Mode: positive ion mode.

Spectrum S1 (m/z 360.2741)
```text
116.0708:100 <C5H10NO2+>,
360.2740:84 <C19H38NO5+ precursor>,
202.1073:15 <C9H16NO4+ (C10H22O lost)>,
174.0760:13 <C7H12NO4+ (C12H26O lost)>,
144.1018:10 <C7H14NO2+>,
300.2529:4 <C17H34NO3+ (C2H4O2 lost)>,
102.0553:4 <C4H8NO2+>,
160.0968:3
```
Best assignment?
Composition C19H38NO5+; not identified further. It comes off at 8.2 min.

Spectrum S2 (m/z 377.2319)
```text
197.1324:100 <C15H17+ (C7H16O5 lost)>,
239.1431:77,
239.1796:70 <C18H23+ (C4H10O5 lost)>,
281.1898:67 <C20H25O+ (C2H8O4 lost)>,
221.1326:64,
257.1902:46 <C18H25O+ (C4H8O4 lost)>,
299.2000:45 <C20H27O2+ (C2H6O3 lost)>,
377.2308:40 <C22H33O5+ precursor>,
227.1429:35 <C16H19O+ (C6H14O4 lost)>,
183.1168:35 <C14H15+ (C8H18O5 lost)>,
181.1011:29 <C14H13+ (C8H20O5 lost)>,
223.1481:28,
175.1117:28 <C12H15O+>,
241.1585:27 <C17H21O+ (C5H12O4 lost)>,
229.1585:24 <C16H21O+ (C6H12O4 lost)>,
195.1169:23 <C15H15+ (C7H18O5 lost)>,
225.1271:21,
215.1428:21 <C15H19O+ (C7H14O4 lost)>,
185.1324:19 <C14H17+ (C8H16O5 lost)>,
199.1484:19 <C15H19+ (C7H14O5 lost)>,
211.1481:19 <C16H19+ (C6H14O5 lost)>,
155.0856:18 <C12H11+>,
201.1273:17 <C14H17O+ (C8H16O4 lost)>,
263.1795:17 <C20H23+ (C2H10O5 lost)>,
169.1010:17 <C13H13+>,
133.1012:15 <C10H13+>,
157.1013:15 <C12H13+>,
213.1273:15 <C15H17O+ (C7H16O4 lost)>,
237.1637:15,
257.1541:14 <C17H21O2+ (C5H12O3 lost)>,
359.1838:14,
238.1717:13 <C18H22+•>,
107.0859:11 <C8H11+>,
159.1169:11 <C12H15+>,
145.1011:11 <C11H13+>,
209.1325:11
```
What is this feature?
Composition C22H33O5+; not identified further. It comes off at 8.2 min.

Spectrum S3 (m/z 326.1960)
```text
251.1276:100 <C14H19O4+ (C3H9NO lost)>,
149.0960:59 <C10H13O+ (C7H15NO4 lost)>,
107.0494:19 <C7H7O+>,
103.0393:5 <C4H7O3+>
```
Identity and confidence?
Tentative composition C17H28NO5+. It comes off at 8.2 min.

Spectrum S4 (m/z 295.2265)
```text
295.2265:100 <C18H31O3+ precursor>,
277.2160:95 <C18H29O2+ (H2O lost)>,
217.0413:78,
81.0705:44 <C6H9+>,
109.1015:44 <C8H13+ (C10H18O3 lost)>,
125.0962:42 <C8H13O+ (C10H18O2 lost)>,
107.0859:41 <C8H11+ (C10H20O3 lost)>,
277.1789:41,
93.0704:39 <C7H9+>,
95.0860:36 <C7H11+>,
121.1014:34 <C9H13+ (C9H18O3 lost)>,
97.1017:32 <C7H13+ (C11H18O3 lost)>,
189.1119:32,
219.0571:32,
123.0807:32 <C8H11O+ (C10H20O2 lost)>,
259.1692:31,
119.0857:28 <C9H11+ (C9H20O3 lost)>,
165.1275:28 <C11H17O+ (C7H14O2 lost)>,
133.1012:27 <C10H13+ (C8H18O3 lost)>,
147.1168:26 <C11H15+ (C7H16O3 lost)>,
135.1169:23 <C10H15+ (C8H16O3 lost)>,
151.1119:22 <C10H15O+ (C8H16O2 lost)>,
83.0861:21 <C6H11+>,
149.0961:21 <C10H13O+ (C8H18O2 lost)>,
105.0703:20 <C8H9+ (C10H22O3 lost)>,
99.0809:20 <C6H11O+ (C12H20O2 lost)>,
159.1170:20 <C12H15+ (C6H16O3 lost)>,
79.0548:20 <C6H7+>,
217.1587:18 <C15H21O+ (C3H10O2 lost)>,
175.1117:18,
161.1325:17 <C12H17+ (C6H14O3 lost)>,
137.0962:17 <C9H13O+ (C9H18O2 lost)>,
145.1015:17 <C11H13+ (C7H18O3 lost)>,
177.0909:17,
95.0496:15 <C6H7O+>,
123.1170:15 <C9H15+ (C9H16O3 lost)>
```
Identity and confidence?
Composition C18H31O3+; not identified further. It comes off at 8.2 min.

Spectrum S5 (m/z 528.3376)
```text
131.0704:100 <C6H11O3+>,
103.0757:11 <C5H11O2+>,
117.0913:10 <C6H13O2+>,
175.1330:6 <C9H19O3+>,
189.1120:5 <C9H17O4+>,
115.0756:4
```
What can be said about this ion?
Likely formula C24H46O11 ([M+NH4]+, ion C24H50NO11+). It comes off at 8.3 min.

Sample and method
Source given for the study: environmental samples
Instrument: Q Exactive
Sample metadata: extract: solid phase extraction (PPL), methanol elution; method: C18 reverse phase, Q Exactive; depth (m): 11; material: seawater dissolved organic matter; setting: nearshore
Study: DOM samples from Aruba 2019
